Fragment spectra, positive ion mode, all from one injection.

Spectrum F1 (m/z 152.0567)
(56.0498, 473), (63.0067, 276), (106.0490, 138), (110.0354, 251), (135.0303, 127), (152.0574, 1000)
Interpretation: Composition C5H6N5O+; not identified further. tR 312 s. Energy setting: 35.
Peak formulas, by exact mass: 152.0574 C5H6N5O+ (precursor) | 135.0303 C5H3N4O+ loss of NH3 | 110.0354 C4H4N3O+ loss of CH2N2 | 56.0498 C3H6N+ loss of C2N4O

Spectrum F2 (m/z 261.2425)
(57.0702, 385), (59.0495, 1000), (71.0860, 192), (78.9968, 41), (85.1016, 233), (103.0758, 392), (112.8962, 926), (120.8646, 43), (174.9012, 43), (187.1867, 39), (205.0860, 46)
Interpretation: Likely formula C15H32O3 ([M+H]+, ion C15H33O3+). Likely class: Organooxygen compounds. tR 311 s. Energy setting: 35.
Peak formulas, by exact mass: 103.0758 C5H11O2+ | 85.1016 C6H13+ | 71.0860 C5H11+ | 59.0495 C3H7O+ | 57.0702 C4H9+
Candidates for C15H32O3 [M+H]+, with the chance of each: 1-[2-(2-methoxyethoxy)ethoxy]decane, CCCCCCCCCCOCCOCCOC: 45% | not listed: 55%

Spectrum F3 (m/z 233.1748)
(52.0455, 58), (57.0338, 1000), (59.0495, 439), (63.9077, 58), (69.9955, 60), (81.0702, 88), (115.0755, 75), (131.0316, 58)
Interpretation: Composition C12H25O4+; not identified further. tR 312 s. Energy setting: 35.
Peak formulas, by exact mass: 115.0755 C6H11O2+ | 81.0702 C6H9+ | 59.0495 C3H7O+ | 57.0338 C3H5O+
Candidates, with the chance of each: C=CCOCC(C)OCC(C)OCC(C)O as [M+H]+: 5% | Tetrapropylene glycol, CC(O)COC(C)COC(C)COC(C)CO as [M+H-H2O]+: 5% | not listed: 90%

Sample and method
Sample origin: Vibrio cholerae
Instrument: Thermo Fusion Orbitrap
Material: bacterial cells
Genotype: wild type
Strain: N16961 background
Method: hilic pos
Run details: sample source: Bacterial origin
Title: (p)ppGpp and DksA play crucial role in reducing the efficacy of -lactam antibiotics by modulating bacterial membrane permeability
